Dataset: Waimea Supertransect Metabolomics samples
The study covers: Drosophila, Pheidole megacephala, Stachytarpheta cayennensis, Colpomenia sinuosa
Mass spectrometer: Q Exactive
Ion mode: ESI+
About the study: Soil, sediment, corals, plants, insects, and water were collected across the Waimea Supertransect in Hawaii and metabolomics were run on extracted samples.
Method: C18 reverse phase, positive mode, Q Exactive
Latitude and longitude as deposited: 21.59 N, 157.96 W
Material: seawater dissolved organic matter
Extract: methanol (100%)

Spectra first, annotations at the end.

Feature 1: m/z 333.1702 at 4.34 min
(119.0860,197) (C9H11+);(161.0963,202) (C11H13O+ (C8H12O4 lost));(171.1167,236) (C13H15+ (C6H10O5 lost));(173.0962,196) (C12H13O+ (C7H12O4 lost));(185.0964,191) (C13H13O+ (C6H12O4 lost));(199.1116,208) (C14H15O+ (C5H10O4 lost));(213.1274,201) (C15H17O+ (C4H8O4 lost));(227.1432,217) (C16H19O+ (C3H6O4 lost));(241.1233,282) (C16H17O2+ (C3H8O3 lost));(255.1368,229);(269.1551,377) (C18H21O2+ (CH2O2 + H2O lost));(273.1151,206);(273.1501,267) (C17H21O3+ (C2H4O2 lost));(287.1657,344) (C18H23O3+ (CH2O2 lost));(315.1243,244);(315.1606,558) (C19H23O4+ (H2O lost));(315.1971,260);(333.1708,1000) (C19H25O5+ (precursor))
Feature 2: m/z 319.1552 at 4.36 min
(119.0860,143) (C9H11+);(157.1014,159) (C12H13+ (C6H10O5 lost));(185.1324,153) (C14H17+ (C4H6O5 lost));(199.1125,150) (C14H15O+ (C4H8O4 lost));(213.1277,178) (C15H17O+ (C3H6O4 lost));(217.1226,157) (C14H17O2+ (C4H6O3 lost));(227.1067,144) (C15H15O2+ (C3H8O3 lost));(231.1388,154) (C15H19O2+ (C3H4O3 lost));(241.1224,244) (C16H17O2+ (C2H6O3 lost));(241.1590,167) (C17H21O+ (CH2O4 lost));(245.1172,143) (C15H17O3+ (C3H6O2 lost));(255.1374,216);(259.1327,338) (C16H19O3+ (C2H4O2 lost));(273.1489,278) (C17H21O3+ (CH2O2 lost));(287.1276,151) (C17H19O4+ (CH4O lost));(301.1437,307) (C18H21O4+ (H2O lost));(301.1802,249);(319.1536,1000) (C18H23O5+ (precursor))
Feature 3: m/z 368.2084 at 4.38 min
(101.0603,639) (C5H9O2+);(245.1190,188);(245.1543,296) (C16H21O2+ (C3H9NO4 lost));(269.1545,182) (C18H21O2+ (CH9NO4 lost));(273.1168,227);(273.1490,281) (C17H21O3+ (C2H9NO3 lost));(287.1649,493) (C18H23O3+ (CH7NO3 lost));(291.1595,231) (C17H23O4+ (C2H7NO2 lost));(305.1391,244) (C17H21O5+ (C2H9NO lost));(305.1753,457) (C18H25O4+ (CH5NO2 lost));(315.1597,470) (C19H23O4+ (2 H2O + NH3 lost));(315.1962,247);(319.1551,191) (C18H23O5+ (CH7NO lost));(333.1334,321);(333.1705,1000) (C19H25O5+ (H2O + NH3 lost));(333.2081,201);(351.1432,270);(351.1813,642) (C19H27O6+ (NH3 lost))
Feature 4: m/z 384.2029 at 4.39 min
(229.1222,370);(243.1380,353) (C16H19O2+ (C3H11NO5 lost));(261.1487,373) (C16H21O3+ (C3H9NO4 lost));(271.1336,291) (C17H19O3+ (C2H11NO4 lost));(275.1299,259) (C16H19O4+ (C3H11NO3 lost));(275.1624,260);(289.1438,542) (C17H21O4+ (C2H9NO3 lost));(303.1599,427) (C18H23O4+ (CH7NO3 lost));(303.1965,289);(307.1545,321) (C17H23O5+ (C2H7NO2 lost));(317.1386,279) (C18H21O5+ (CH9NO2 lost));(321.1703,583) (C18H25O5+ (CH5NO2 lost));(331.1543,530) (C19H23O5+ (2 H2O + NH3 lost));(331.1913,441);(335.1500,519) (C18H23O6+ (CH7NO lost));(349.1651,1000) (C19H25O6+ (H2O + NH3 lost));(349.2024,519);(367.1756,448) (C19H27O7+ (NH3 lost))
Feature 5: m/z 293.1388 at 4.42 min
(107.0859,284) (C8H11+ (C8H10O5 lost));(145.1013,384) (C11H13+ (C5H8O5 lost));(159.1171,417) (C12H15+ (C4H6O5 lost));(173.0964,458) (C12H13O+ (C4H8O4 lost));(187.1122,583) (C13H15O+ (C3H6O4 lost));(191.1066,267) (C12H15O2+ (C4H6O3 lost));(205.1223,352) (C13H17O2+ (C3H4O3 lost));(215.1070,564) (C14H15O2+ (C2H6O3 lost));(215.1429,267) (C15H19O+ (CH2O4 lost));(219.1019,287) (C13H15O3+ (C3H6O2 lost));(219.1383,284) (C14H19O2+ (C2H2O3 lost));(233.1174,824) (C14H17O3+ (C2H4O2 lost));(233.1535,283);(247.1327,450) (C15H19O3+ (CH2O2 lost));(261.1130,453) (C15H17O4+ (CH4O lost));(275.1284,535) (C16H19O4+ (H2O lost));(275.1647,519);(293.1385,1000) (C16H21O5+ (precursor))
Feature 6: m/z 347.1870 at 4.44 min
(91.0550,196) (C7H7+);(145.1014,172) (C11H13+);(157.1016,170) (C12H13+ (C8H14O5 lost));(199.1120,191) (C14H15O+ (C6H12O4 lost));(227.1076,188) (C15H15O2+ (C5H12O3 lost));(241.1229,273) (C16H17O2+ (C4H10O3 lost));(241.1595,172) (C17H21O+ (C3H6O4 lost));(269.1176,201) (C17H17O3+ (C3H10O2 lost));(269.1544,208) (C18H21O2+ (C2H6O3 lost));(283.1701,248) (C19H23O2+ (CH2O2 + H2O lost));(287.1282,196) (C17H19O4+ (C3H8O lost));(287.1646,206) (C18H23O3+ (C2H4O2 lost));(301.1444,221) (C18H21O4+ (C2H6O lost));(301.1807,335) (C19H25O3+ (CH2O2 lost));(311.1655,258) (C20H23O3+ (2 H2O lost));(329.1392,235);(329.1754,832) (C20H25O4+ (H2O lost));(347.1855,1000) (C20H27O5+ (precursor))
Feature 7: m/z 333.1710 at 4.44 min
(107.0860,207) (C8H11+);(119.0860,219) (C9H11+);(157.1019,249) (C12H13+ (C7H12O5 lost));(161.0961,254) (C11H13O+ (C8H12O4 lost));(213.1277,219) (C15H17O+ (C4H8O4 lost));(227.1059,246);(227.1428,269) (C16H19O+ (C3H6O4 lost));(241.1591,214) (C17H21O+ (C2H4O4 lost));(245.1279,296);(255.1381,274) (C17H19O2+ (C2H6O3 lost));(269.1543,254) (C18H21O2+ (CH2O2 + H2O lost));(273.1490,299) (C17H21O3+ (C2H4O2 lost));(287.1648,444) (C18H23O3+ (CH2O2 lost));(297.1487,219) (C19H21O3+ (2 H2O lost));(301.1446,213) (C18H21O4+ (CH4O lost));(315.1596,497) (C19H23O4+ (H2O lost));(315.1963,355);(333.1698,1000) (C19H25O5+ (precursor))
Feature 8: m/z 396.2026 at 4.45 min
(107.0864,98) (C8H11+);(175.0767,85) (C11H11O2+);(229.1436,1000) (C12H21O4+ (C8H9NO3 lost));(273.1505,106) (C17H21O3+ (C3H9NO4 lost));(283.1709,91) (C19H23O2+ (CH7NO5 lost));(287.1660,105) (C18H23O3+ (C2H7NO4 lost));(301.1447,169) (C18H21O4+ (C2H9NO3 lost));(315.1603,171) (C19H23O4+ (CH7NO3 lost));(315.1970,98);(319.1551,95) (C18H23O5+ (C2H7NO2 lost));(329.1401,115) (C19H21O5+ (CH9NO2 lost));(333.1709,175) (C19H25O5+ (CH5NO2 lost));(343.1548,124) (C20H23O5+ (2 H2O + NH3 lost));(343.1919,172);(347.1505,125) (C19H23O6+ (CH7NO lost));(361.1656,402) (C20H25O6+ (H2O + NH3 lost));(361.2032,262);(379.1768,247) (C20H27O7+ (NH3 lost))
Feature 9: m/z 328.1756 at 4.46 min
(159.1173,383) (C12H15+ (C4H11NO6 lost));(176.1287,347) (C8H18NO3+ (C8H8O3 lost));(187.1118,342) (C13H15O+ (C3H11NO5 lost));(191.1076,470) (C12H15O2+ (C4H11NO4 lost));(205.1230,480) (C13H17O2+ (C3H9NO4 lost));(215.1075,396) (C14H15O2+ (C2H11NO4 lost));(219.1380,429) (C14H19O2+ (C2H7NO4 lost));(233.1175,803) (C14H17O3+ (C2H9NO3 lost));(247.1329,378) (C15H19O3+ (CH7NO3 lost));(251.1282,373) (C14H19O4+ (C2H7NO2 lost));(261.1133,392) (C15H17O4+ (CH9NO2 lost));(265.1443,591) (C15H21O4+ (CH5NO2 lost));(275.1306,370) (C16H19O4+ (2 H2O + NH3 lost));(275.1654,434);(279.1233,649) (C15H19O5+ (CH7NO lost));(293.1387,1000) (C16H21O5+ (H2O + NH3 lost));(293.1748,542);(311.1494,796) (C16H23O6+ (NH3 lost))
Feature 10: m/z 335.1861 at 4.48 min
(107.0860,326) (C8H11+);(145.1012,395) (C11H13+ (C8H14O5 lost));(171.1169,315) (C13H15+ (C6H12O5 lost));(173.0967,352) (C12H13O+ (C7H14O4 lost));(187.1119,371) (C13H15O+ (C6H12O4 lost));(201.1285,312) (C14H17O+ (C5H10O4 lost));(229.1224,348) (C15H17O2+ (C4H10O3 lost));(243.1384,356) (C16H19O2+ (C3H8O3 lost));(257.1175,477) (C16H17O3+ (C3H10O2 lost));(257.1537,484) (C17H21O2+ (C2H6O3 lost));(271.1702,507) (C18H23O2+ (CH2O2 + H2O lost));(275.1282,508) (C16H19O4+ (C3H8O lost));(289.1449,335) (C17H21O4+ (C2H6O lost));(289.1805,474) (C18H25O3+ (CH2O2 lost));(299.1644,461) (C19H23O3+ (2 H2O lost));(317.1380,519);(317.1755,781) (C19H25O4+ (H2O lost));(335.1855,1000) (C19H27O5+ (precursor))
Feature 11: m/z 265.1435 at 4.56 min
(107.0860,153) (C8H11+ (C7H10O4 lost));(119.0860,231) (C9H11+ (C6H10O4 lost));(133.1016,155) (C10H13+ (C5H8O4 lost));(145.1015,276) (C11H13+ (C4H8O4 lost));(159.1170,273) (C12H15+ (C3H6O4 lost));(163.0756,235) (C10H11O2+ (C5H10O2 lost));(163.1119,272) (C11H15O+ (C4H6O3 lost));(173.1328,256) (C13H17+ (C2H4O4 lost));(177.1275,150) (C12H17O+ (C3H4O3 lost));(187.1119,173) (C13H15O+ (C2H6O3 lost));(189.0912,166) (C12H13O2+ (C3H8O2 lost));(191.1069,166) (C12H15O2+ (C3H6O2 lost));(201.1278,188) (C14H17O+ (CH2O2 + H2O lost));(205.1226,706) (C13H17O2+ (C2H4O2 lost));(219.1381,584) (C14H19O2+ (CH2O2 lost));(229.1233,198) (C15H17O2+ (2 H2O lost));(247.1332,1000) (C15H19O3+ (H2O lost));(265.1450,524) (C15H21O4+ (precursor))
Feature 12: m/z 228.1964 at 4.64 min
(81.0706,422) (C6H9+ (C7H17NO2 lost));(83.0862,352) (C6H11+ (C7H15NO2 lost));(93.0705,130) (C7H9+ (C6H17NO2 lost));(95.0861,1000) (C7H11+ (C6H15NO2 lost));(97.0654,89) (C6H9O+ (C7H17NO lost));(97.1017,263) (C7H13+ (C6H13NO2 lost));(107.0860,78) (C8H11+ (C5H15NO2 lost));(109.1016,602) (C8H13+ (C5H13NO2 lost));(111.0808,95) (C7H11O+ (C6H15NO lost));(119.0858,194) (C9H11+ (C4H15NO2 lost));(123.1171,79) (C9H15+ (C4H11NO2 lost));(133.1014,229) (C10H13+ (C3H13NO2 lost));(137.0963,88);(147.1170,119) (C11H15+ (C2H11NO2 lost));(151.1483,122) (C11H19+ (C2H7NO2 lost));(175.1483,650) (C13H19+ (2 H2O + NH3 lost));(193.1590,240) (C13H21O+ (H2O + NH3 lost));(228.1959,91) (C13H26NO2+ (precursor))
Feature 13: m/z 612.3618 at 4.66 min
(81.0705,54) (C6H9+);(87.0446,48) (C4H7O2+);(89.0603,295) (C4H9O2+);(99.0446,1000) (C5H7O2+);(99.0810,64) (C6H11O+);(133.0862,144) (C6H13O3+);(143.0703,46) (C7H11O3+);(177.1126,75) (C8H17O4+);(231.1232,34);(347.2061,70) (C17H31O7+);(401.2177,68)
Feature 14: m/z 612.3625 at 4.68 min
(81.0705,52) (C6H9+);(87.0447,44) (C4H7O2+);(89.0604,294) (C4H9O2+);(99.0446,1000) (C5H7O2+);(99.0810,53) (C6H11O+);(131.0706,21);(133.0862,238) (C6H13O3+);(143.0705,22);(143.1071,21);(177.1122,28);(357.1906,103);(391.2341,47) (C19H35O8+)
Feature 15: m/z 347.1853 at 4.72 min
(81.0708,139) (C6H9+);(95.0863,114) (C7H11+);(119.0860,120) (C9H11+);(159.1171,122) (C12H15+ (C8H12O5 lost));(213.0916,123) (C14H13O2+ (C6H14O3 lost));(227.1085,130) (C15H15O2+ (C5H12O3 lost));(241.1227,113) (C16H17O2+ (C4H10O3 lost));(241.1598,131) (C17H21O+ (C3H6O4 lost));(269.1544,165) (C18H21O2+ (C2H6O3 lost));(283.1701,213) (C19H23O2+ (CH2O2 + H2O lost));(287.1285,159) (C17H19O4+ (C3H8O lost));(287.1649,381) (C18H23O3+ (C2H4O2 lost));(301.1804,238) (C19H25O3+ (CH2O2 lost));(311.1649,126) (C20H23O3+ (2 H2O lost));(315.1234,122);(329.1754,465) (C20H25O4+ (H2O lost));(329.2120,134);(347.1848,1000) (C20H27O5+ (precursor))
Feature 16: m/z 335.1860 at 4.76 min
(107.0860,228) (C8H11+);(109.1016,260) (C8H13+);(135.0805,291) (C9H11O+);(145.1014,272) (C11H13+ (C8H14O5 lost));(159.1167,329) (C12H15+ (C7H12O5 lost));(163.0756,279) (C10H11O2+ (C9H16O3 lost));(173.0963,1000) (C12H13O+ (C7H14O4 lost));(175.1117,244) (C12H15O+ (C7H12O4 lost));(187.1122,552) (C13H15O+ (C6H12O4 lost));(201.1279,342) (C14H17O+ (C5H10O4 lost));(215.1071,282) (C14H15O2+ (C5H12O3 lost));(229.1229,258) (C15H17O2+ (C4H10O3 lost));(243.1744,412) (C17H23O+ (C2H4O4 lost));(257.1537,265) (C17H21O2+ (C2H6O3 lost));(289.1804,575) (C18H25O3+ (CH2O2 lost));(303.1608,399) (C18H23O4+ (CH4O lost));(317.1763,419) (C19H25O4+ (H2O lost));(335.1867,963) (C19H27O5+ (precursor))
Feature 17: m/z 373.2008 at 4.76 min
(109.1018,173) (C8H13+);(119.0862,201) (C9H11+);(121.1017,173) (C9H13+);(147.1170,147) (C11H15+);(157.1018,157) (C12H13+);(159.1170,149) (C12H15+);(173.1333,145) (C13H17+);(225.1281,149) (C16H17O+ (C6H12O4 lost));(267.1389,183) (C18H19O2+ (C4H10O3 lost));(313.1445,165) (C19H21O4+ (C3H8O lost));(313.1809,196) (C20H25O3+ (C2H4O2 lost));(327.1957,183) (C21H27O3+ (CH2O2 lost));(337.1786,162);(341.1741,171);(355.1540,202);(355.1909,351) (C22H27O4+ (H2O lost));(355.2286,178);(373.2010,1000) (C22H29O5+ (precursor))
Feature 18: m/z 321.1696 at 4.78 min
(95.0861,300) (C7H11+);(119.0861,271) (C9H11+);(145.1012,289) (C11H13+ (C7H12O5 lost));(159.1170,323) (C12H15+ (C6H10O5 lost));(173.0969,272) (C12H13O+ (C6H12O4 lost));(173.1322,259);(187.1115,290);(201.0912,302) (C13H13O2+ (C5H12O3 lost));(215.1434,333) (C15H19O+ (C3H6O4 lost));(229.1227,345) (C15H17O2+ (C3H8O3 lost));(243.1393,369) (C16H19O2+ (C2H6O3 lost));(257.1539,299) (C17H21O2+ (CH2O2 + H2O lost));(261.1490,440) (C16H21O3+ (C2H4O2 lost));(275.1649,262) (C17H23O3+ (CH2O2 lost));(289.1431,246);(303.1593,404) (C18H23O4+ (H2O lost));(303.1961,344);(321.1690,1000) (C18H25O5+ (precursor))
Feature 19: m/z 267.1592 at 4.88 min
(105.0703,270) (C8H9+ (C7H14O4 lost));(107.0862,343) (C8H11+ (C7H12O4 lost));(119.0861,364) (C9H11+ (C6H12O4 lost));(121.1016,741) (C9H13+ (C6H10O4 lost));(133.1015,344) (C10H13+ (C5H10O4 lost));(145.0283,306) (C9H5O2+ (C6H18O2 lost));(147.1168,382) (C11H15+ (C4H8O4 lost));(149.0963,257) (C10H13O+ (C5H10O3 lost));(151.0755,408) (C9H11O2+ (C6H12O2 lost));(165.0912,286) (C10H13O2+ (C5H10O2 lost));(175.1483,320) (C13H19+ (C2H4O4 lost));(193.1228,423) (C12H17O2+ (C3H6O2 lost));(203.1433,1000) (C14H19O+ (CH2O2 + H2O lost));(207.1377,274);(221.1537,874) (C14H21O2+ (CH2O2 lost));(231.1381,750) (C15H19O2+ (2 H2O lost));(249.1489,814) (C15H21O3+ (H2O lost));(267.1593,666) (C15H23O4+ (precursor))
Feature 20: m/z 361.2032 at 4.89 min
(93.0705,194) (C7H9+);(95.0862,248) (C7H11+);(107.0862,245) (C8H11+);(114.1283,221);(121.1017,192) (C9H13+);(135.0808,212) (C9H11O+);(145.1015,235) (C11H13+);(157.1020,187) (C12H13+);(187.1124,193) (C13H15O+ (C8H14O4 lost));(227.1073,209) (C15H15O2+ (C6H14O3 lost));(255.1387,203) (C17H19O2+ (C4H10O3 lost));(283.1698,242) (C19H23O2+ (C2H6O3 lost));(297.1860,243) (C20H25O2+ (CH2O2 + H2O lost));(325.1798,201) (C21H25O3+ (2 H2O lost));(329.1751,264) (C20H25O4+ (CH4O lost));(343.1538,266);(343.1911,505) (C21H27O4+ (H2O lost));(361.2008,1000) (C21H29O5+ (precursor))

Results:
1 (333.1702): Ion formula C19H25O5+; adduct and structure open.
2 (319.1552): Ion formula C18H23O5+; adduct and structure open. (p = 1.00)
3 (368.2084): C19H30NO6+; most likely C19H26O6 as [M+NH4]+. No structure assigned.
4 (384.2029): C19H30NO7+; most likely C19H26O7 as [M+NH4]+. No structure assigned.
5 (293.1388): Ion formula C16H21O5+; adduct and structure open. (p = 1.00)
6 (347.1870): Ion formula C20H27O5+; adduct and structure open.
7 (333.1710): Ion formula C19H25O5+; adduct and structure open. (p = 1.00)
8 (396.2026): C20H30NO7+; most likely C20H26O7 as [M+NH4]+. No structure assigned. (p = 0.96).
Chance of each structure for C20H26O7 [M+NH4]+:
COC(=O)CC1OC(=O)C=C2C3(C)CCCC(C)(C(C)=O)C3C(O)C3OC213 (0.10)
not listed (0.90)
9 (328.1756): Ion formula C16H26NO6+; adduct and structure open.
10 (335.1861): Ion formula C19H27O5+; adduct and structure open. (p = 1.00)
11 (265.1435): Ion formula C15H21O4+; adduct and structure open. (p = 1.00)
12 (228.1964): Ion formula C13H26NO2+; adduct and structure open. Class: Fatty Acyls.
13 (612.3618): C28H54NO13+; most likely C28H50O13 as [M+NH4]+. No structure assigned. Class: Carboxylic acids and derivatives. (p = 0.98)
14 (612.3625): C28H54NO13+; most likely C28H50O13 as [M+NH4]+. No structure assigned. (p = 0.99)
15 (347.1853): Ion formula C20H27O5+; adduct and structure open. (p = 1.00)
16 (335.1860): Ion formula C19H27O5+; adduct and structure open.
17 (373.2008): Ion formula C22H29O5+; adduct and structure open.
18 (321.1696): C18H25O5+; most likely C18H24O5 as [M+H]+. No structure assigned. (p = 0.85)
19 (267.1592): Ion formula C15H23O4+; adduct and structure open. (p = 1.00)
20 (361.2032): Ion formula C21H29O5+; adduct and structure open. (p = 1.00)
